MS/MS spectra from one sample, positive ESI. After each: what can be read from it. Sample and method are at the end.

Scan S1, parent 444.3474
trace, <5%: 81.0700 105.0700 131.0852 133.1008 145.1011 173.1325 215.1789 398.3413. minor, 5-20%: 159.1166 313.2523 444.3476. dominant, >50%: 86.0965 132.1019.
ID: FA 22:5 amide of leucine, C28H45NO3, [M+H]+ (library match). (N-acyl amide). Eluted at 8.0 min.
Peak formulas, by exact mass: 444.3476: precursor; 313.2523: C22H33O+ (C6H13NO2 lost); 215.1789: C16H23+; 173.1325: C13H17+; 159.1166: C12H15+; 145.1011: C11H13+; 133.1008: C10H13+; 132.1019: C6H14NO2+; 131.0852: C10H11+; 105.0700: C8H9+; 86.0965: C5H12N+; 81.0700: C6H9+

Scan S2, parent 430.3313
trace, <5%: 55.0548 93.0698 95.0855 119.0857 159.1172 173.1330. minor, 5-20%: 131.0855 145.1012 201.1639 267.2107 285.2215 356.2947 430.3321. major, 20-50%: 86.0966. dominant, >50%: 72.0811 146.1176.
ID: Composition C27H44NO3+; not identified further. Eluted at 8.2 min.
Peak formulas, by exact mass: 430.3321: precursor; 356.2947: C24H38NO+ (C3H6O2 lost); 285.2215: C20H29O+ (C7H15NO2 lost); 267.2107: C20H27+ (C7H17NO3 lost); 201.1639: C15H21+; 173.1330: C13H17+; 159.1172: C12H15+; 146.1176: C7H16NO2+; 145.1012: C11H13+; 131.0855: C10H11+; 119.0857: C9H11+; 95.0855: C7H11+; 93.0698: C7H9+; 86.0966: C5H12N+; 72.0811: C4H10N+; 55.0548: C4H7+

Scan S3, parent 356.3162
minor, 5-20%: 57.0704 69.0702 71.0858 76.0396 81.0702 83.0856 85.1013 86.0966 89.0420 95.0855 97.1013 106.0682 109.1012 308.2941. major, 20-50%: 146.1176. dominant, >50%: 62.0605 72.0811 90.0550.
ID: Likely formula C21H41NO3 ([M+H]+, ion C21H42NO3+). Class: Carboxylic acids and derivatives. Eluted at 8.3 min.
Possible structures for C21H41NO3 [M+H]+ (probability): N-Stearoyl alanine, CCCCCCCCCCCCCCCCCC(=O)NC(C)C(=O)O 0.27; 2-[methyl(octadecanoyl)amino]acetic acid, CCCCCCCCCCCCCCCCCC(=O)N(C)CC(=O)O 0.16; other 0.57
Peak formulas, by exact mass: 308.2941: C20H38NO+ (CH4O2 lost); 146.1176: C7H16NO2+; 109.1012: C8H13+; 97.1013: C7H13+; 95.0855: C7H11+; 90.0550: C3H8NO2+; 86.0966: C5H12N+; 85.1013: C6H13+; 83.0856: C6H11+; 81.0702: C6H9+; 76.0396: C2H6NO2+; 72.0811: C4H10N+; 71.0858: C5H11+; 69.0702: C5H9+; 62.0605: C2H8NO+; 57.0704: C4H9+

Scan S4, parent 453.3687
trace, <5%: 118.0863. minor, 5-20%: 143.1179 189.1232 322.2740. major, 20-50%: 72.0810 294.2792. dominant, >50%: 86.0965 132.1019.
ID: Likely formula C26H48N2O4 ([M+H]+, ion C26H49N2O4+). Class: Carboxylic acids and derivatives. Eluted at 7.8 min.
Peak formulas, by exact mass: 322.2740: C20H36NO2+ (C6H13NO2 lost); 294.2792: C19H36NO+ (C7H13NO3 lost); 189.1232: C8H17N2O3+; 143.1179: C7H15N2O+; 132.1019: C6H14NO2+; 118.0863: C5H12NO2+; 86.0965: C5H12N+; 72.0810: C4H10N+

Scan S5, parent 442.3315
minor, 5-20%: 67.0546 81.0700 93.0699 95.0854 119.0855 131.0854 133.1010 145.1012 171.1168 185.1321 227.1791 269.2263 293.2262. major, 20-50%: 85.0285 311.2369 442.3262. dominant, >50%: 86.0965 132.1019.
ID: Likely formula C28H43NO3 ([M+H]+, ion C28H44NO3+). Class: Carboxylic acids and derivatives. Eluted at 7.9 min.
Peak formulas, by exact mass: 311.2369: C22H31O+ (C6H13NO2 lost); 293.2262: C22H29+ (C6H15NO3 lost); 269.2263: C20H29+ (C8H15NO3 lost); 227.1791: C17H23+; 185.1321: C14H17+; 171.1168: C13H15+; 145.1012: C11H13+; 133.1010: C10H13+; 132.1019: C6H14NO2+; 131.0854: C10H11+; 119.0855: C9H11+; 95.0854: C7H11+; 93.0699: C7H9+; 86.0965: C5H12N+; 85.0285: C4H5O2+; 81.0700: C6H9+; 67.0546: C5H7+

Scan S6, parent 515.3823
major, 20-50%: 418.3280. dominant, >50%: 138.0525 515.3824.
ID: Likely formula C29H52N2O4 ([M+Na]+, ion C29H52N2NaO4+). Class: Carboxylic acids and derivatives. Another ion of the same compound would help confirm this. Eluted at 8.2 min.
Peak formulas, by exact mass: 515.3824: precursor; 418.3280: C24H45NNaO3+ (C5H7NO lost); 138.0525: C5H9NNaO2+

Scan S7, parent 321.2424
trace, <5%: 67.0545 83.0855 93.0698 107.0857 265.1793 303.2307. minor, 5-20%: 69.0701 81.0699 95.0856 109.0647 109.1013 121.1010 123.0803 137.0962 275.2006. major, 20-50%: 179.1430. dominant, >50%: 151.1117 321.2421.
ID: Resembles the [M+H]+ spectrum of FA 18:4 (m/z 277.2162); the precursor differs by +C2H4O. That gives C20H32O3 ([M+H]+). The link is tentative. Eluted at 8.1 min.
Peak formulas, by exact mass: 321.2421: precursor; 265.1793: C16H25O3+ (C4H8 lost); 179.1430: C12H19O+ (C8H14O2 lost); 151.1117: C10H15O+ (C10H18O2 lost); 137.0962: C9H13O+ (C11H20O2 lost); 123.0803: C8H11O+ (C12H22O2 lost); 121.1010: C9H13+; 109.1013: C8H13+; 109.0647: C7H9O+; 107.0857: C8H11+; 95.0856: C7H11+; 93.0698: C7H9+; 83.0855: C6H11+; 81.0699: C6H9+; 69.0701: C5H9+; 67.0545: C5H7+

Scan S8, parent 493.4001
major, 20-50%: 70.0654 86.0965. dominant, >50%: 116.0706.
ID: Composition C29H53N2O4+; not identified further. Class: Carboxylic acids and derivatives. Eluted at 8.2 min.
Peak formulas, by exact mass: 116.0706: C5H10NO2+; 86.0965: C5H12N+; 70.0654: C4H8N+

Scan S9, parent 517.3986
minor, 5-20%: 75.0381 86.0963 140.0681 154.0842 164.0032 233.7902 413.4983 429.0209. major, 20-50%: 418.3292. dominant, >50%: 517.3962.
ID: No confident match or formula. Eluted at 8.4 min.

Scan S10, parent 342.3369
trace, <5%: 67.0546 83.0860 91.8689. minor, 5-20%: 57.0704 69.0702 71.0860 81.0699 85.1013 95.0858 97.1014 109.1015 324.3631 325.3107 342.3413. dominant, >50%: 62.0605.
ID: Level 3: NAE 19:0 | C21H43NO2 | [M+H]+. The spectrum gives chain length, not branching or attachment site. Eluted at 8.4 min.
Peak formulas, by exact mass: 325.3107: C21H41O2+ (NH3 lost); 109.1015: C8H13+; 97.1014: C7H13+; 95.0858: C7H11+; 85.1013: C6H13+; 83.0860: C6H11+; 81.0699: C6H9+; 71.0860: C5H11+; 69.0702: C5H9+; 67.0546: C5H7+; 62.0605: C2H8NO+; 57.0704: C4H9+

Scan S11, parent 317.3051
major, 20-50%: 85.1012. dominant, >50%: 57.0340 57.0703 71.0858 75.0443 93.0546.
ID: C19H40O3, [M+H]+: MG O-16:0 or an isomer (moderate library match). Branching and the place of the chain on the backbone are not determined. Class: ether monoacylglycerol. Eluted at 8.2 min.
Peak formulas, by exact mass: 93.0546: C3H9O3+; 85.1012: C6H13+; 75.0443: C3H7O2+; 71.0858: C5H11+; 57.0703: C4H9+; 57.0340: C3H5O+

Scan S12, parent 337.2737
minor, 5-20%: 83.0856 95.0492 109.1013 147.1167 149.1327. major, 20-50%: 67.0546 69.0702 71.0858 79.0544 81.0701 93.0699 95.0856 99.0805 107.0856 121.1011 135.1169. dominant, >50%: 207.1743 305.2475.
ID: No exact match. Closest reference: FA 18:1;O methyl ester ([M+H-H2O]+ 295.2632), shifted by +42.0106 (+C2H2O). Ion formula C21H37O3+. The scaffold is a hypothesis. Eluted at 8.2 min.
Peak formulas, by exact mass: 305.2475: C20H33O2+ (CH4O lost); 207.1743: C14H23O+ (C7H14O2 lost); 149.1327: C11H17+ (C10H20O3 lost); 147.1167: C11H15+ (C10H22O3 lost); 135.1169: C10H15+; 121.1011: C9H13+; 109.1013: C8H13+; 107.0856: C8H11+; 99.0805: C6H11O+; 95.0856: C7H11+; 93.0699: C7H9+; 83.0856: C6H11+; 81.0701: C6H9+; 79.0544: C6H7+; 71.0858: C5H11+; 69.0702: C5H9+; 67.0546: C5H7+

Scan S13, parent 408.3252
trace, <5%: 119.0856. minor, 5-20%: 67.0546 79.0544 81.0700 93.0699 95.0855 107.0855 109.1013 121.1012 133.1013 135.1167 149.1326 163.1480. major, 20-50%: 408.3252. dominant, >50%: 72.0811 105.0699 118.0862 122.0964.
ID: Likely formula C28H41NO ([M+H]+, ion C28H42NO+). Class: Fatty Acyls. Eluted at 8.3 min.
Peak formulas, by exact mass: 408.3252: precursor; 163.1480: C12H19+; 149.1326: C11H17+; 135.1167: C10H15+; 133.1013: C10H13+; 122.0964: C8H12N+; 121.1012: C9H13+; 119.0856: C9H11+; 109.1013: C8H13+; 107.0855: C8H11+; 105.0699: C8H9+; 95.0855: C7H11+; 93.0699: C7H9+; 81.0700: C6H9+; 79.0544: C6H7+; 72.0811: C4H10N+; 67.0546: C5H7+

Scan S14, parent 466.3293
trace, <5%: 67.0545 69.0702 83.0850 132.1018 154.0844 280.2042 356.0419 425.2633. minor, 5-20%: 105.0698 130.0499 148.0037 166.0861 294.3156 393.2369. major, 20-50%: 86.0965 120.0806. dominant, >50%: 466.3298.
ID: Likely formula C28H45NO3 ([M+Na]+, ion C28H45NNaO3+). Class: Carboxylic acids and derivatives. Another ion of the same compound would help confirm this. Eluted at 8.0 min.
Peak formulas, by exact mass: 466.3298: precursor; 294.3156: C20H40N+ (C8H5NaO3 lost); 280.2042: C18H27NNa+ (C10H18O3 lost); 166.0861: C9H12NO2+; 154.0844: C6H13NNaO2+; 132.1018: C6H14NO2+; 130.0499: C5H8NO3+; 120.0806: C8H10N+; 105.0698: C8H9+; 86.0965: C5H12N+; 83.0850: C6H11+; 69.0702: C5H9+; 67.0545: C5H7+

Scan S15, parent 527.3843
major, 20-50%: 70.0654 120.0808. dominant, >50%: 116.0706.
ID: Composition C32H51N2O4+; not identified further. Class: Carboxylic acids and derivatives. Eluted at 8.2 min.
Peak formulas, by exact mass: 120.0808: C8H10N+; 116.0706: C5H10NO2+; 70.0654: C4H8N+

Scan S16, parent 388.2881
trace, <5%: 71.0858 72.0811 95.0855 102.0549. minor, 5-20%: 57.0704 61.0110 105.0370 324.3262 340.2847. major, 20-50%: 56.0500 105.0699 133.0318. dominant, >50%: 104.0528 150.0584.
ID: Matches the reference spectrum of Met-C16:0. Formula C21H41NO3S, ion [M+H]+, structure C(CCCCCC)CCCCCCCCC(=O)NC(CCSC)C(=O)O. Chain isomers are possible. Eluted at 7.9 min.
Peak formulas, by exact mass: 340.2847: C20H38NO3+ (CH4S lost); 150.0584: C5H12NO2S+; 133.0318: C5H9O2S+; 104.0528: C4H10NS+; 102.0549: C4H8NO2+; 95.0855: C7H11+; 71.0858: C5H11+; 61.0110: C2H5S+; 57.0704: C4H9+; 56.0500: C3H6N+

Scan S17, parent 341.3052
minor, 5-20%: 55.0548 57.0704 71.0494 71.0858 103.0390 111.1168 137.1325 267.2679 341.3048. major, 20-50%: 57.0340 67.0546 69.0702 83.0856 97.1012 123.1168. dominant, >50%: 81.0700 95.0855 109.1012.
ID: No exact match. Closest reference: MG 16:1 ([M+H-H2O]+ 311.2581), shifted by +30.0470 (+C2H6). Ion formula C21H41O3+. The formula is firmer than the structure. Eluted at 8.1 min.
Peak formulas, by exact mass: 341.3048: precursor; 267.2679: C18H35O+ (C3H6O2 lost); 137.1325: C10H17+; 123.1168: C9H15+; 111.1168: C8H15+; 109.1012: C8H13+; 97.1012: C7H13+; 95.0855: C7H11+; 83.0856: C6H11+; 81.0700: C6H9+; 71.0858: C5H11+; 71.0494: C4H7O+; 69.0702: C5H9+; 67.0546: C5H7+; 57.0704: C4H9+; 57.0340: C3H5O+; 55.0548: C4H7+

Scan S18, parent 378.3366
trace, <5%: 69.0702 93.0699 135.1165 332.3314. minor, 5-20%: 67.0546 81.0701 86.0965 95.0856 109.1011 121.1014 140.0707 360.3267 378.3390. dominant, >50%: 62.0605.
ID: [M+H]+ of NAE 22:3, C24H43NO2 (rule-based lipid annotation). Double-bond position and branching are not determined. Eluted at 7.9 min.
Peak formulas, by exact mass: 378.3390: precursor; 360.3267: C24H42NO+ (H2O lost); 332.3314: C23H42N+ (CH2O2 lost); 140.0707: C7H10NO2+; 135.1165: C10H15+; 121.1014: C9H13+; 109.1011: C8H13+; 95.0856: C7H11+; 93.0699: C7H9+; 81.0701: C6H9+; 69.0702: C5H9+; 67.0546: C5H7+; 62.0605: C2H8NO+

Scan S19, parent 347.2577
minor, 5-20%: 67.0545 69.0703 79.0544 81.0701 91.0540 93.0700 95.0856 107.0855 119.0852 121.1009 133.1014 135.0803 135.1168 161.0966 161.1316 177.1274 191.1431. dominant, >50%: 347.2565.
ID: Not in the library, but it fragments like FA 18:4 ethyl ester offset by +42.0106 = +C2H2O. Likely C22H34O3, observed as [M+H]+. The formula is firmer than the structure. Eluted at 8.3 min.
Peak formulas, by exact mass: 347.2565: precursor; 191.1431: C13H19O+ (C9H16O2 lost); 177.1274: C12H17O+ (C10H18O2 lost); 161.1316: C12H17+ (C10H18O3 lost); 161.0966: C11H13O+ (C11H22O2 lost); 135.1168: C10H15+; 135.0803: C9H11O+; 133.1014: C10H13+; 121.1009: C9H13+; 119.0852: C9H11+; 107.0855: C8H11+; 95.0856: C7H11+; 93.0700: C7H9+; 91.0540: C7H7+; 81.0701: C6H9+; 79.0544: C6H7+; 69.0703: C5H9+; 67.0545: C5H7+

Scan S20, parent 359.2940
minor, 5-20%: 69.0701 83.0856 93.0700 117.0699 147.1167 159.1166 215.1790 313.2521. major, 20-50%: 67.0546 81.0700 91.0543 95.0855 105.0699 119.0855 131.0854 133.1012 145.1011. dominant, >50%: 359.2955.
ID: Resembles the [M+H]+ spectrum of FA 20:5 ethyl ester (m/z 331.2632); the precursor differs by +C2H4. That gives C24H38O2 ([M+H]+). Most simply C2H4 more (chain two carbons longer, or two methyls), position undetermined. The link is tentative. Eluted at 8.2 min.
Peak formulas, by exact mass: 359.2955: precursor; 313.2521: C22H33O+ (C2H6O lost); 215.1790: C16H23+ (C8H16O2 lost); 159.1166: C12H15+; 147.1167: C11H15+; 145.1011: C11H13+; 133.1012: C10H13+; 131.0854: C10H11+; 119.0855: C9H11+; 117.0699: C9H9+; 105.0699: C8H9+; 95.0855: C7H11+; 93.0700: C7H9+; 91.0543: C7H7+; 83.0856: C6H11+; 81.0700: C6H9+; 69.0701: C5H9+; 67.0546: C5H7+

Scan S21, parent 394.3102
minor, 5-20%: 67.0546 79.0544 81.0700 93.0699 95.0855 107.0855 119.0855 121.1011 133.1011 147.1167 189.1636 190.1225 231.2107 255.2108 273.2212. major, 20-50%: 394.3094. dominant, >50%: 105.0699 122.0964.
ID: Likely formula C27H39NO ([M+H]+, ion C27H40NO+). Class: Fatty Acyls. Eluted at 8.1 min.
Peak formulas, by exact mass: 394.3094: precursor; 273.2212: C19H29O+ (C8H11N lost); 255.2108: C19H27+ (C8H13NO lost); 231.2107: C17H27+ (C10H13NO lost); 190.1225: C12H16NO+; 189.1636: C14H21+; 147.1167: C11H15+; 133.1011: C10H13+; 122.0964: C8H12N+; 121.1011: C9H13+; 119.0855: C9H11+; 107.0855: C8H11+; 105.0699: C8H9+; 95.0855: C7H11+; 93.0699: C7H9+; 81.0700: C6H9+; 79.0544: C6H7+; 67.0546: C5H7+

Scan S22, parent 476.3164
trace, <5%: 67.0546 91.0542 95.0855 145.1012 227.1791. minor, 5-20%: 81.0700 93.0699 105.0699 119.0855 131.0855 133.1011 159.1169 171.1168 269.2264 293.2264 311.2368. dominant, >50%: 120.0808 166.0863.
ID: FA 22:6 amide of phenylalanine, C31H41NO3, [M+H]+ (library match). Compound class: N-acyl amide. Eluted at 7.8 min.
Peak formulas, by exact mass: 311.2368: C22H31O+ (C9H11NO2 lost); 293.2264: C22H29+ (C9H13NO3 lost); 227.1791: C17H23+; 171.1168: C13H15+; 166.0863: C9H12NO2+; 159.1169: C12H15+; 145.1012: C11H13+; 133.1011: C10H13+; 131.0855: C10H11+; 120.0808: C8H10N+; 119.0855: C9H11+; 105.0699: C8H9+; 95.0855: C7H11+; 93.0699: C7H9+; 91.0542: C7H7+; 81.0700: C6H9+

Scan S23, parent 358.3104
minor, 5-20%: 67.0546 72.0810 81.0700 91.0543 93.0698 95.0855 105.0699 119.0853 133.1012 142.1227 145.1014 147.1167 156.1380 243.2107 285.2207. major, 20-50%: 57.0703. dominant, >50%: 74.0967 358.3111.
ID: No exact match. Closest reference: *NCCCCC with * = one 20:5 acyl chain ([M+H]+ 372.3261), shifted by -14.0157 (-CH2). So [M+H]+ of C24H39NO. Suggests one CH2 fewer (demethylated form or lower homolog). Treat the relationship as a lead only. Eluted at 7.9 min.
Peak formulas, by exact mass: 358.3111: precursor; 156.1380: C9H18NO+; 147.1167: C11H15+; 145.1014: C11H13+; 142.1227: C8H16NO+; 133.1012: C10H13+; 119.0853: C9H11+; 105.0699: C8H9+; 95.0855: C7H11+; 93.0698: C7H9+; 91.0543: C7H7+; 81.0700: C6H9+; 74.0967: C4H12N+; 72.0810: C4H10N+; 67.0546: C5H7+; 57.0703: C4H9+

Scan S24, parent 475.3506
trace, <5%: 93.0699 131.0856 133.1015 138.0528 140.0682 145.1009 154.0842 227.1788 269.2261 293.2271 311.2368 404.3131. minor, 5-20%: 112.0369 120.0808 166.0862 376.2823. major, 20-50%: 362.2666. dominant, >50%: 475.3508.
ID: Likely formula C26H48N2O4 ([M+Na]+, ion C26H48N2NaO4+). Class: Carboxylic acids and derivatives. Another ion of the same compound would help confirm this. Eluted at 7.8 min.
Peak formulas, by exact mass: 475.3508: precursor; 404.3131: C23H43NNaO3+ (C3H5NO lost); 376.2823: C21H39NNaO3+ (C5H9NO lost); 362.2666: C20H37NNaO3+ (C6H11NO lost); 227.1788: C17H23+; 166.0862: C9H12NO2+; 154.0842: C6H13NNaO2+; 145.1009: C11H13+; 140.0682: C5H11NNaO2+; 138.0528: C5H9NNaO2+; 133.1015: C10H13+; 131.0856: C10H11+; 120.0808: C8H10N+; 112.0369: C3H7NNaO2+; 93.0699: C7H9+

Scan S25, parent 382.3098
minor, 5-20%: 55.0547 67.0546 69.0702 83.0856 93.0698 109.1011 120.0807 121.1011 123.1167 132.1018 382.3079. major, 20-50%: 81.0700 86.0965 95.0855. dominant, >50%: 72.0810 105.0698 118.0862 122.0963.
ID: Composition C26H40NO+; not identified further. Eluted at 8.1 min.
Peak formulas, by exact mass: 382.3079: precursor; 123.1167: C9H15+; 122.0963: C8H12N+; 121.1011: C9H13+; 120.0807: C8H10N+; 109.1011: C8H13+; 105.0698: C8H9+; 95.0855: C7H11+; 93.0698: C7H9+; 86.0965: C5H12N+; 83.0856: C6H11+; 81.0700: C6H9+; 72.0810: C4H10N+; 69.0702: C5H9+; 67.0546: C5H7+; 55.0547: C4H7+

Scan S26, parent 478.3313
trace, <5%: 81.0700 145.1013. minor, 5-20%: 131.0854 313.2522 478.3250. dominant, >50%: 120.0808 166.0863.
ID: [M+H]+ of FA 22:5 amide of phenylalanine, C31H43NO3; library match, given at the level the spectrum supports. (N-acyl amide). Eluted at 8.0 min.
Peak formulas, by exact mass: 313.2522: C22H33O+ (C9H11NO2 lost); 166.0863: C9H12NO2+; 145.1013: C11H13+; 131.0854: C10H11+; 120.0808: C8H10N+; 81.0700: C6H9+

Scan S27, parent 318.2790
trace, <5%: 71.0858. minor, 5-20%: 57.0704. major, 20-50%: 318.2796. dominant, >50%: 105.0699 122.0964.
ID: Composition C21H36NO+; not identified further. Class: Fatty Acyls. Eluted at 7.8 min.
Peak formulas, by exact mass: 318.2796: precursor; 122.0964: C8H12N+ (C13H24O lost); 105.0699: C8H9+; 71.0858: C5H11+; 57.0704: C4H9+

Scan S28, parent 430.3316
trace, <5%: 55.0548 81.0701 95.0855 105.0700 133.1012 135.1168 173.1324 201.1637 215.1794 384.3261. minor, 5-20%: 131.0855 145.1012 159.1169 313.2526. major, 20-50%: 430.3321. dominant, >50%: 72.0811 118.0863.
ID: Likely formula C27H43NO3 ([M+H]+, ion C27H44NO3+). Eluted at 7.8 min.
Peak formulas, by exact mass: 430.3321: precursor; 384.3261: C26H42NO+ (CH2O2 lost); 313.2526: C22H33O+ (C5H11NO2 lost); 215.1794: C16H23+; 201.1637: C15H21+; 173.1324: C13H17+; 159.1169: C12H15+; 145.1012: C11H13+; 135.1168: C10H15+; 133.1012: C10H13+; 131.0855: C10H11+; 118.0863: C5H12NO2+; 105.0700: C8H9+; 95.0855: C7H11+; 81.0701: C6H9+; 72.0811: C4H10N+; 55.0548: C4H7+

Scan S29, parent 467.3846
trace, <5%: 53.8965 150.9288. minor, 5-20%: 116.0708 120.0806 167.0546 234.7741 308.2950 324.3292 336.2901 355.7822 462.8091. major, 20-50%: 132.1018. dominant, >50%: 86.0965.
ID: Composition C27H51N2O4+; not identified further. Class: Carboxylic acids and derivatives. Eluted at 8.0 min.
Peak formulas, by exact mass: 336.2901: C21H38NO2+ (C6H13NO2 lost); 308.2950: C20H38NO+ (C7H13NO3 lost); 132.1018: C6H14NO2+; 120.0806: C8H10N+; 116.0708: C5H10NO2+; 86.0965: C5H12N+

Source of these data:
Source given for the study: environmental samples
Acquired on: Q Exactive
Sample: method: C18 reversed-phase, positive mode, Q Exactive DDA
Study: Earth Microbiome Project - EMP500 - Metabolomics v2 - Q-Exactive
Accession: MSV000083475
